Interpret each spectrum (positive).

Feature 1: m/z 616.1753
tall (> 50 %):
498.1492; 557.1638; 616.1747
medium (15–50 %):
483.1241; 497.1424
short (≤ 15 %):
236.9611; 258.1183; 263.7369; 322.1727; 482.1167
No confident match or formula. Eluted at 6.1 min. Energy setting: 50.

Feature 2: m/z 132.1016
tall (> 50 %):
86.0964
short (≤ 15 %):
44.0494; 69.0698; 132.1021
Formula C6H13NO2, ion [M+H]+. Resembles Leucine (CC(C)CC(N)C(=O)O) but not peak for peak; possibly an isomer. Could also be Norleucine (CCCCC(N)C(=O)O). Eluted at 6.1 min. Energy setting: 50.
Annotated peaks: 132.1021: C6H14NO2+ precursor; 86.0964: C5H12N+ (CH2O2 lost); 69.0698: C5H9+ (CH5NO2 lost); 44.0494: C2H6N+ (C4H8O2 lost)

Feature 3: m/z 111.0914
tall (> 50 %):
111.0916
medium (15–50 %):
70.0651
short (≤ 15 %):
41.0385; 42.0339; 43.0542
The ion is C6H11N2+. Eluted at 6.1 min. Energy setting: 50.
Annotated peaks: 111.0916: C6H11N2+ precursor; 70.0651: C4H8N+ (C2H3N lost); 43.0542: C3H7+ (C3H4N2 lost); 42.0339: C2H4N+ (C4H7N lost); 41.0385: C3H5+ (C3H6N2 lost)

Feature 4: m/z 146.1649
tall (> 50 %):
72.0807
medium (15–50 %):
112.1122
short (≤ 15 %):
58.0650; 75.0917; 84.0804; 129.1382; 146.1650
[M+H]+ of spermidine (C7H19N3); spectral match. NCCCCNCCCN. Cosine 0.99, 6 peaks. Eluted at 6.1 min. Energy setting: 50.
Annotated peaks: 146.1650: C7H20N3+ precursor; 129.1382: C7H17N2+ (NH3 lost); 75.0917: C3H11N2+ (C4H9N lost); 72.0807: C4H10N+ (C3H10N2 lost); 58.0650: C3H8N+ (C4H12N2 lost)

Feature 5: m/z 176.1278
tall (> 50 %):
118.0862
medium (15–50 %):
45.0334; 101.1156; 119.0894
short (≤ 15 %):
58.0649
The ion is C8H18NO3+. Eluted at 6.1 min. Energy setting: 50.
Annotated peaks: 118.0862: C5H12NO2+ (C3H6O lost); 58.0649: C3H8N+; 45.0334: C2H5O+

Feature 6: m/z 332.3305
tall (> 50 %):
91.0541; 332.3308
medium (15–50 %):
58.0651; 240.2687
Benzyl-dimethyl-tetradecylammonium, CCCCCCCCCCCCCC[N+](C)(C)Cc1ccccc1 or a close isomer (C23H42N, [M]+). Class: Benzene and substituted derivatives. Eluted at 6.1 min. Energy setting: 50.
Annotated peaks: 332.3308: C23H42N+ precursor; 240.2687: C16H34N+ (C7H8 lost); 91.0541: C7H7+; 58.0651: C3H8N+
Chance of each structure for C23H42N [M]+: Benzyl-dimethyl-tetradecylammonium, CCCCCCCCCCCCCC[N+](C)(C)Cc1ccccc1 (0.97); none of these (0.03)

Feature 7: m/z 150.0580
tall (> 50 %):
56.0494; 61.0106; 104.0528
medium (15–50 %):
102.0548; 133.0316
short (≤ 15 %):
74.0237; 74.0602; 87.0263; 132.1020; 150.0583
Putatively Methionine (C5H11NO2S, [M+H]+): CSCCC(N)C(=O)O No standard was run, so an isomer is possible. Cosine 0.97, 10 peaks. Eluted at 6.1 min. Energy setting: 50.
Annotated peaks: 150.0583: C5H12NO2S+ precursor; 133.0316: C5H9O2S+ (NH3 lost); 104.0528: C4H10NS+ (CH2O2 lost); 102.0548: C4H8NO2+ (CH4S lost); 87.0263: C4H7S+ (CH5NO2 lost); 74.0602: C3H8NO+ (C2H4OS lost); 74.0237: C2H4NO2+ (C3H8S lost); 61.0106: C2H5S+ (C3H7NO2 lost); 56.0494: C3H6N+ (C2H6O2S lost)

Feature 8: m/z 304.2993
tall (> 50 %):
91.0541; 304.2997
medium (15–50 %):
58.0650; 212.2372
Benzododecinium, CCCCCCCCCCCC[N+](C)(C)Cc1ccccc1 or a close isomer (C21H38N, [M]+). Eluted at 6.1 min. Energy setting: 50.
Annotated peaks: 304.2997: C21H38N+ precursor; 212.2372: C14H30N+ (C7H8 lost); 91.0541: C7H7+; 58.0650: C3H8N+
Chance of each structure for C21H38N [M]+: Benzododecinium, CCCCCCCCCCCC[N+](C)(C)Cc1ccccc1 (0.97); none of these (0.03)

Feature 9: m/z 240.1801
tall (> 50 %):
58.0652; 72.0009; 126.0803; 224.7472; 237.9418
No annotation. Eluted at 6.1 min. Energy setting: 50.

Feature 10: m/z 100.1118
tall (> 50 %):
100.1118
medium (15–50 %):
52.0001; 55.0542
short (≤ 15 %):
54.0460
The ion is C6H14N+. Eluted at 6.1 min. Energy setting: 50.
Annotated peaks: 100.1118: C6H14N+ precursor; 55.0542: C4H7+ (C2H7N lost)

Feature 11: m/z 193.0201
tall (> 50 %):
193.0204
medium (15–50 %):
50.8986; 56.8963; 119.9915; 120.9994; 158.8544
No confident match or formula. Eluted at 6.1 min. Energy setting: 50.

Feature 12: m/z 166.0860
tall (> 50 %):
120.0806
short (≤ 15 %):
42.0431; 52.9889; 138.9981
C9H12NO2+; most likely C9H11NO2 as [M+H]+. No structure assigned. Eluted at 6.1 min. Energy setting: 50.
Annotated peaks: 120.0806: C8H10N+ (CH2O2 lost)
Chance of each structure for C9H11NO2 [M+H]+: Phenylalanine, NC(Cc1ccccc1)C(=O)O (0.18); none of these (0.82)

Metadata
Organism: Homo sapiens (uninfected)
Mass spectrometer: Thermo Orbitrap Exploris 240
Run details: dose: 41 µM; material: red blood cells; health: uninfected; time: 8 h; chromatography: HILIC; Atlantis Premier BEH Z-HILIC (100 x 2.1mm, 1.7um)
Title: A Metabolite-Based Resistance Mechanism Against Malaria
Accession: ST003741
